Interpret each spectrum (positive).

spec = Spectrum(Title=1, PrecursorMz=723.4313, Charge="1+", mzs=[134.096, 135.098, 151.147, 210.112, 215.164, 295.164, 296.167, 330.243, 358.236, 359.240, 514.327, 515.325, 516.347, 721.249], intensities=[66, 8, 29, 11, 5, 21, 9, 22, 100, 23, 19, 13, 13, 6], ion=["C9H12N+", "", "", "C11H16NO3+", "C12H23O3+", "C15H23N2O4+", "", "C21H32NO2+", "", "", "C29H44N3O5+", "", "C34H46NO3+", ""])
Ion C40H59N4O8+, likely [M+H]+ of C40H58N4O8; structure open. Likely class: Carboxylic acids and derivatives. Elutes at 250 s.

spec = Spectrum(Title=2, PrecursorMz=597.4568, Charge="1+", mzs=[131.077, 133.085, 177.112, 178.115, 221.137, 222.140, 239.149, 265.164, 309.186, 327.201, 371.227, 372.232, 415.253, 416.256, 417.259, 418.267, 519.134, 524.237], intensities=[3, 25, 31, 5, 16, 3, 4, 7, 4, 8, 14, 4, 100, 11, 4, 6, 6, 8], ion=["", "", "C8H17O4+", "", "C10H21O5+", "", "", "C12H25O6+", "", "C14H31O8+", "C16H35O9+", "", "C18H39O10+", "", "", "", "", ""])
Ion C31H65O10+, likely [M+H]+ of C31H64O10; structure open. Likely class: Organooxygen compounds. Elutes at 420 s.
Ranked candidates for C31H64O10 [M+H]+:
- CCCCCCCCCCCC(C)OCCOCCOCCOCCOCCOCCOCCOCCOCCO (in silico) 7%
- CCCCCCCCCCCCCOCCOCCOCCOCCOCCOCCOCCOCCOCCO 6%
- CCCCCCCC(CCCCC)OCCOCCOCCOCCOCCOCCOCCOCCOCCO 4%
- not listed 83%

spec = Spectrum(Title=3, PrecursorMz=685.3587, Charge="1+", mzs=[134.095, 164.107, 270.186, 292.165, 298.179, 320.162, 321.166, 322.166, 337.187, 338.182, 363.204, 364.205, 409.211, 409.270, 410.214, 411.216, 432.262, 448.254, 454.269, 476.251, 477.254, 494.263, 495.266, 507.285, 685.358], intensities=[9, 3, 3, 2, 8, 35, 7, 4, 4, 2, 4, 3, 90, 3, 24, 4, 2, 2, 3, 12, 3, 17, 7, 2, 100], ion=["C9H12N+", "", "", "", "", "", "", "", "", "", "", "", "", "", "", "", "", "", "", "", "", "", "", "", "C37H50N4NaO7+ (precursor)"])
Ion C37H50N4NaO7+, likely [M+Na]+ of C37H50N4O7; structure open. Likely class: Carboxylic acids and derivatives. Another ion of the same compound would help confirm this. Elutes at 237 s.

spec = Spectrum(Title=4, PrecursorMz=287.1398, Charge="1+", mzs=[103.056, 105.070, 106.075, 121.064, 134.095, 135.074, 136.071, 138.051, 140.055, 155.083, 165.069, 165.106, 169.092, 169.130, 170.120, 196.096, 197.085, 209.154, 213.077, 225.086, 241.139, 242.135, 253.106, 257.132, 269.098, 269.130, 285.162, 287.139], intensities=[6, 37, 13, 10, 6, 4, 4, 5, 3, 3, 7, 4, 4, 6, 6, 6, 3, 4, 4, 4, 7, 6, 3, 6, 5, 4, 5, 100], ion=["", "C8H9+", "", "C8H9O+", "C9H12N+", "", "", "", "", "", "C13H9+", "", "", "", "", "C10H14NO3+ (loss of C6H5N)", "", "", "", "", "", "", "", "", "", "C16H17N2O2+ (loss of H2O)", "", "C16H19N2O3+ (precursor)"])
Ion C16H19N2O3+, likely [M+H]+ of C16H18N2O3; structure open. Elutes at 162 s.

spec = Spectrum(Title=5, PrecursorMz=663.3759, Charge="1+", mzs=[134.097, 135.100, 210.113, 270.185, 295.166, 296.169, 298.181, 299.184, 300.185, 369.219, 454.271, 455.274, 456.276], intensities=[77, 8, 5, 8, 12, 2, 100, 21, 2, 3, 49, 15, 3], ion=["C9H12N+", "", "C11H16NO3+", "C18H24NO+", "C15H23N2O4+", "", "C19H24NO2+", "", "", "", "", "", ""])
Ion C37H51N4O7+, likely [M+H]+ of C37H50N4O7; structure open. Likely class: Carboxylic acids and derivatives. Elutes at 237 s.
Ranked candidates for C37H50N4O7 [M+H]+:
- C#CCCCCC(C)C(=O)N(C)C(Cc1ccccc1)C(=O)NC(C)C(=O)N(C)C(C)C(=O)N(C)C(Cc1ccc(OC)cc1)C(=O)O (in silico) 13%
- not listed 87%

spec = Spectrum(Title=6, PrecursorMz=185.0745, Charge="1+", mzs=[98.005, 107.051, 112.019, 114.028, 124.020, 125.029, 140.053, 141.056, 142.049, 144.987, 157.080, 185.075], intensities=[16, 3, 5, 3, 8, 7, 100, 12, 9, 5, 10, 7], ion=["C4H4NS+ (loss of C4H9NO)", "", "", "", "", "", "C7H10NS+ (loss of CH3NO)", "", "", "", "C7H13N2S+ (loss of CO)", "C8H13N2OS+ (precursor)"])
Ion C8H13N2OS+, likely [M+H]+ of C8H12N2OS; structure open. Likely class: Azoles. Elutes at 161 s.

spec = Spectrum(Title=7, PrecursorMz=752.5165, Charge="1+", mzs=[90.062, 117.092, 121.063, 133.086, 134.090, 135.083, 147.081, 149.095, 163.111, 165.091, 167.105, 175.096, 177.113, 209.117, 221.135, 233.190, 234.194, 247.213, 259.205, 265.166, 275.242, 277.216, 278.221, 279.224, 321.249, 735.486, 736.493, 752.517], intensities=[2, 2, 8, 11, 3, 2, 7, 4, 3, 5, 2, 2, 8, 2, 2, 20, 6, 2, 2, 2, 2, 21, 5, 2, 2, 11, 4, 100], ion=["", "", "", "C6H13O3+", "", "", "C10H11O+", "C10H13O+", "C11H15O+", "C10H13O2+", "", "C8H15O4+", "C8H17O4+", "C12H17O3+", "", "C16H25O+", "", "", "C18H27O+", "", "", "C18H29O2+", "", "", "", "C38H71O13+ (loss of NH3)", "", "C38H74NO13+ (precursor)"])
Ion C38H74NO13+, likely [M+NH4]+ of C38H70O13; structure open. Elutes at 320 s.
Ranked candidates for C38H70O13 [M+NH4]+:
- CC(C)(C)CC(C)(C)c1ccc(OCCOCCOCCOCCOCCOCCOCCOCCOCCOCCOCCOCCO)cc1 48%
- CCCCCCCCc1ccc(OCCOCCOCCOCCOCCOCCOCCOCCOCCOCCOCCOCCO)cc1 12%
- not listed 40%

spec = Spectrum(Title=8, PrecursorMz=692.4948, Charge="1+", mzs=[222.185, 223.188, 250.181, 251.182, 363.265, 364.267, 365.268, 603.447, 604.450], intensities=[14, 3, 100, 19, 72, 19, 4, 15, 7], ion=["C14H24NO+", "", "C15H24NO2+", "", "C21H35N2O3+", "", "", "C34H59N4O5+ (loss of C3H7NO2)", ""])
Ion C37H66N5O7+, likely [M+H]+ of C37H65N5O7; structure open. Likely class: Carboxylic acids and derivatives. Elutes at 292 s.
Ranked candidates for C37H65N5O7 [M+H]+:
- C#CCCCCC(C)C(=O)N(C)C(C(=O)N(C)C(C(=O)NC(C(=O)N(C)C(C(=O)NC(C)C(=O)O)C(C)CC)C(C)CC)C(C)C)C(C)C (in silico) 22%
- not listed 78%

spec = Spectrum(Title=9, PrecursorMz=180.1029, Charge="1+", mzs=[101.096, 103.054, 104.057, 105.070, 106.073, 107.070, 115.055, 117.070, 119.074, 126.047, 133.023, 134.096, 135.047, 149.023, 150.092, 151.096, 154.077, 161.093, 162.092, 163.040, 163.096, 163.134, 164.100, 175.065, 180.101], intensities=[3, 18, 6, 100, 7, 12, 5, 6, 4, 4, 3, 7, 3, 7, 27, 4, 8, 3, 56, 7, 9, 15, 3, 3, 4], ion=["", "C8H7+ (loss of C2H7NO2)", "", "C8H9+ (loss of C2H5NO2)", "", "", "C9H7+ (loss of CH7NO2)", "C9H9+ (loss of CH5NO2)", "", "", "", "C9H12N+ (loss of CH2O2)", "", "", "C9H12NO+ (loss of CH2O)", "", "", "", "C10H12NO+ (loss of H2O)", "", "", "", "", "", "C10H14NO2+ (precursor)"])
Ion C10H14NO2+, likely [M+H]+ of C10H13NO2; structure open. Elutes at 168 s.

spec = Spectrum(Title=10, PrecursorMz=223.2167, Charge="1+", mzs=[105.070, 132.085, 153.138, 183.063, 188.109, 221.149, 223.216], intensities=[13, 5, 21, 6, 6, 5, 100], ion=["C8H9+", "", "C9H17N2+ (loss of C5H10)", "", "", "", "C14H27N2+ (precursor)"])
Ion C14H27N2+, likely [M+H]+ of C14H26N2; structure open. Likely class: Azoles. Elutes at 180 s.

spec = Spectrum(Title=11, PrecursorMz=277.1698, Charge="1+", mzs=[103.054, 105.070, 118.066, 143.066, 165.093, 173.107, 181.101, 197.082, 218.111, 231.110, 277.170], intensities=[12, 41, 3, 3, 3, 5, 4, 4, 6, 4, 100], ion=["C8H7+", "C8H9+", "C8H8N+", "", "", "C11H13N2+", "C14H13+ (loss of C5H8N2)", "", "", "", "C19H21N2+ (precursor)"])
Best ion formula, uncertain: C19H21N2+. Elutes at 177 s.

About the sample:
Sample origin: Cyanobacteria
MS platform: maXis
Dataset: Cyanobacteria Plate 32 33 34
Accession: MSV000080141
